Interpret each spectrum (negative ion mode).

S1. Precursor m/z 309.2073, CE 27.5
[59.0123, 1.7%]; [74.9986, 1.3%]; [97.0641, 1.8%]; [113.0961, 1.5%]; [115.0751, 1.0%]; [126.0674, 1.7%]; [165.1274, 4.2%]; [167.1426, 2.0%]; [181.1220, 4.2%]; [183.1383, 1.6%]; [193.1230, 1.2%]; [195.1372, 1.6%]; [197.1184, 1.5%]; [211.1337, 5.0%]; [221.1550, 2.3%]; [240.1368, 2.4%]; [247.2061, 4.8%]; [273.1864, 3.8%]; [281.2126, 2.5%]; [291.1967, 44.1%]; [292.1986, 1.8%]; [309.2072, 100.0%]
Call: Composition C18H29O4-; not identified further. Likely class: Fatty Acyls.
Annotated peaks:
309.2072: C18H29O4- (precursor)
291.1967: C18H27O3- loss of H2O
281.2126: C17H29O3- loss of CO
273.1864: C18H25O2- loss of 2 H2O
247.2061: C17H27O- loss of CH2O3
221.1550: C14H21O2- loss of C4H8O2
211.1337: C12H19O3- loss of C6H10O

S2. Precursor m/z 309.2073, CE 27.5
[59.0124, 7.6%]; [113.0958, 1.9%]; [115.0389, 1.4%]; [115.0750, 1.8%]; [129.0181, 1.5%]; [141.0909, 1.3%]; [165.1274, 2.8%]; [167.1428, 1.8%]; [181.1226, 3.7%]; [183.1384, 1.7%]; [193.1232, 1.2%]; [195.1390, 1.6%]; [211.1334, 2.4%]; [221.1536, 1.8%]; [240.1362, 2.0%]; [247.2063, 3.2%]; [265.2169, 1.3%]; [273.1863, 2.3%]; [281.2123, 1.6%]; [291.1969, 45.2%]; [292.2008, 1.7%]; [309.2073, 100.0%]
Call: Composition C18H29O4-; not identified further. Likely class: Fatty Acyls.
Annotated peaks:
309.2073: C18H29O4- (precursor)
291.1969: C18H27O3- loss of H2O
273.1863: C18H25O2- loss of 2 H2O
247.2063: C17H27O- loss of CH2O3
211.1334: C12H19O3- loss of C6H10O
181.1226: C11H17O2-

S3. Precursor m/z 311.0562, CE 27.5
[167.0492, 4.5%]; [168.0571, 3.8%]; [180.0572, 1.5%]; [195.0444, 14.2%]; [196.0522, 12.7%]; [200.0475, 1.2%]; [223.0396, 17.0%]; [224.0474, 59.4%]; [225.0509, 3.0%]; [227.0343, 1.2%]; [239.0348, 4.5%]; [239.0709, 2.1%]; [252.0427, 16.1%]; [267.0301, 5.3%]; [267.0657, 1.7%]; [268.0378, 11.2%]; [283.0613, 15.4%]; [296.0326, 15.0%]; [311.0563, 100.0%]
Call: Composition C17H11O6-; not identified further.
Annotated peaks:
311.0563: C17H11O6- (precursor)
283.0613: C16H11O5- loss of CO
268.0378: C15H8O5-•
252.0427: C15H8O4-•
224.0474: C14H8O3-•
195.0444: C13H7O2-

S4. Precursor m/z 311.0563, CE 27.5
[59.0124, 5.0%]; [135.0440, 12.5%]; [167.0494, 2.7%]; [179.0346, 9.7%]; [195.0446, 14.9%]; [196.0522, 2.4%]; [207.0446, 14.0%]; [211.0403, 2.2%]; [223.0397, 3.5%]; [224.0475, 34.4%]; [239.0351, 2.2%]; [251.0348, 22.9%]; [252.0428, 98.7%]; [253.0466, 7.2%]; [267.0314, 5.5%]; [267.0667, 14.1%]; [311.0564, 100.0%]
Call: Composition C17H11O6-; not identified further.
Annotated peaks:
311.0564: C17H11O6- (precursor)
267.0667: C16H11O4- loss of CO2
252.0428: C15H8O4-•
224.0475: C14H8O3-•
195.0446: C13H7O2-
179.0346: C9H7O4-

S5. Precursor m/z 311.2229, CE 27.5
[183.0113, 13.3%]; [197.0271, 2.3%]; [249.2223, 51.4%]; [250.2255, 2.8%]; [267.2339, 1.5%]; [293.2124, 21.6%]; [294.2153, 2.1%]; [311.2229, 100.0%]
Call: Composition C18H31O4-; not identified further. Likely class: Fatty Acyls.
Annotated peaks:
311.2229: C18H31O4- (precursor)
293.2124: C18H29O3- loss of H2O
249.2223: C17H29O- loss of CH2O3

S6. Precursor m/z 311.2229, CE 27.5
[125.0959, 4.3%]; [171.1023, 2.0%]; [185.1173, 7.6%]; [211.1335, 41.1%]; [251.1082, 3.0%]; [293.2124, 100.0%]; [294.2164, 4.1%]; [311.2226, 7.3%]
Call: Composition C18H31O4-; not identified further. Likely class: Fatty Acyls.
Annotated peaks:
311.2226: C18H31O4- (precursor)
293.2124: C18H29O3- loss of H2O
211.1335: C12H19O3-

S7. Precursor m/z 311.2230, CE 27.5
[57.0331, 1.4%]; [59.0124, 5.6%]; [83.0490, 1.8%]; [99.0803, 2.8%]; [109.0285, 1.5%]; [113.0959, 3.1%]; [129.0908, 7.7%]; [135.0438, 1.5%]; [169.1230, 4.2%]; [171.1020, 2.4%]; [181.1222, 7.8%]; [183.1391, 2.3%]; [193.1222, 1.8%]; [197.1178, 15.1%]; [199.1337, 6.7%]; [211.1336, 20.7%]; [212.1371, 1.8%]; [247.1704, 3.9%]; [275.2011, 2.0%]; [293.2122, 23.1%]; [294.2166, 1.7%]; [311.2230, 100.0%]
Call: Composition C18H31O4-; not identified further.
Annotated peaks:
311.2230: C18H31O4- (precursor)
293.2122: C18H29O3- loss of H2O
275.2011: C18H27O2- loss of 2 H2O
247.1704: C16H23O2- loss of C2H8O2
211.1336: C12H19O3-
199.1337: C11H19O3-
197.1178: C11H17O3-
183.1391: C11H19O2-
171.1020: C9H15O3-
169.1230: C10H17O2-

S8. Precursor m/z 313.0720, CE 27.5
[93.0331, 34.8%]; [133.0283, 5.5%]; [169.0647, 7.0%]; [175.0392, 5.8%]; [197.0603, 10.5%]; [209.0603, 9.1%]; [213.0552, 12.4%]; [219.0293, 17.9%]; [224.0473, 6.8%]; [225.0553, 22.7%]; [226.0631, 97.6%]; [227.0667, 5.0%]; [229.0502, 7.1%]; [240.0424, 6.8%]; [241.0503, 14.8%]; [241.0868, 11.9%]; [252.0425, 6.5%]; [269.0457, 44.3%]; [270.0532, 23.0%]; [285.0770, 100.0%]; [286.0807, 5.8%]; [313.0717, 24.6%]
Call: C17H13O6-; most likely C17H14O6 as [M-H]-. No structure assigned.
Candidates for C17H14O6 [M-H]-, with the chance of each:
0.46 Pisatin, COc1ccc2c(c1)OCC1(O)c3cc4c(cc3OC21)OCO4
0.54 none of these
Annotated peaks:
313.0717: C17H13O6- (precursor)
285.0770: C16H13O5- loss of CO
270.0532: C15H10O5-•
269.0457: C15H9O5- loss of C2H4O
241.0868: C15H13O3- loss of C2O3
241.0503: C14H9O4- loss of C3H4O2
229.0502: C13H9O4- loss of C4H4O2
226.0631: C14H10O3-•
225.0553: C14H9O3- loss of C3H4O3
219.0293: C11H7O5- loss of C6H6O
213.0552: C13H9O3-
209.0603: C14H9O2-
197.0603: C13H9O2-

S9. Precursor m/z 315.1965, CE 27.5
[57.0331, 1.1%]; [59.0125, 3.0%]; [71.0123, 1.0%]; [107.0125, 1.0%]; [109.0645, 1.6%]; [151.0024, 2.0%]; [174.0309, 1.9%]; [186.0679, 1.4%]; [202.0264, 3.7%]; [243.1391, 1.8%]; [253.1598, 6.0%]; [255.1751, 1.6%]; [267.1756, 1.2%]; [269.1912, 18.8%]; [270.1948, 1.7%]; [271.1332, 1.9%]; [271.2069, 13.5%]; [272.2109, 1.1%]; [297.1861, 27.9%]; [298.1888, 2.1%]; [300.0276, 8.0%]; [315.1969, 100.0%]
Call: Composition C20H27O3-; not identified further.
Annotated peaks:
315.1969: C20H27O3- (precursor)
297.1861: C20H25O2- loss of H2O
271.2069: C19H27O- loss of CO2
269.1912: C19H25O- loss of CH2O2
267.1756: C19H23O- loss of CH4O2
255.1751: C18H23O- loss of C2H4O2
253.1598: C18H21O- loss of C2H6O2
243.1391: C16H19O2- loss of C4H8O

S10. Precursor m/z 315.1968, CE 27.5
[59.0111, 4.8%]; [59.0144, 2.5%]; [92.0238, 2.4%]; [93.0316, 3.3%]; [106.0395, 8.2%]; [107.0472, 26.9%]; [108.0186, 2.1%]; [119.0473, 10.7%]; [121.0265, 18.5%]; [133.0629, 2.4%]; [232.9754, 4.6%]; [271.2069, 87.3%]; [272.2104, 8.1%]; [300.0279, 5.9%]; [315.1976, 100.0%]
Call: Composition C20H27O3-; not identified further.
Annotated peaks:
315.1976: C20H27O3- (precursor)
271.2069: C19H27O- loss of CO2

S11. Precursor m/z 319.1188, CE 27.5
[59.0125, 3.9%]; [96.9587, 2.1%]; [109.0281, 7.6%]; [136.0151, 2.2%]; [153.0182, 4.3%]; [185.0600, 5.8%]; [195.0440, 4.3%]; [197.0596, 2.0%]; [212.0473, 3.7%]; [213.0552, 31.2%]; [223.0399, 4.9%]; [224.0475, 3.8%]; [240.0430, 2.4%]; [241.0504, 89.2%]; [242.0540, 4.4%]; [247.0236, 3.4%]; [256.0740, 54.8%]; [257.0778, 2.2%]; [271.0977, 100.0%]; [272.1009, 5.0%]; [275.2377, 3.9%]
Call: Composition C17H19O6-; not identified further. Likely class: Stilbenes.
Annotated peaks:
271.0977: C16H15O4- loss of CH4O2
256.0740: C15H12O4-•
241.0504: C14H9O4- loss of C3H10O2
213.0552: C13H9O3-
185.0600: C12H9O2-

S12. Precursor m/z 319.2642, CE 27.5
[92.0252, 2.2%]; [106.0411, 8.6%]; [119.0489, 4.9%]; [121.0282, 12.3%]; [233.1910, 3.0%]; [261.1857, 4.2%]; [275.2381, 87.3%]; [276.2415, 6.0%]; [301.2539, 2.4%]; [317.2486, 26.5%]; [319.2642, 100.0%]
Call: C21H35O2-; most likely C21H36O2 as [M-H]-. No structure assigned.
Candidates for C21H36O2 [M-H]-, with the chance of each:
0.13 pregnanediol, CC(O)C1CCC2C3CCC4CC(O)CCC4(C)C3CCC12C
0.87 none of these
Annotated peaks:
319.2642: C21H35O2- (precursor)
275.2381: C19H31O- loss of C2H4O
261.1857: C17H25O2- loss of C4H10

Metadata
Species named by the depositors: Ginkgo biloba
Acquired on: Q Exactive
Project: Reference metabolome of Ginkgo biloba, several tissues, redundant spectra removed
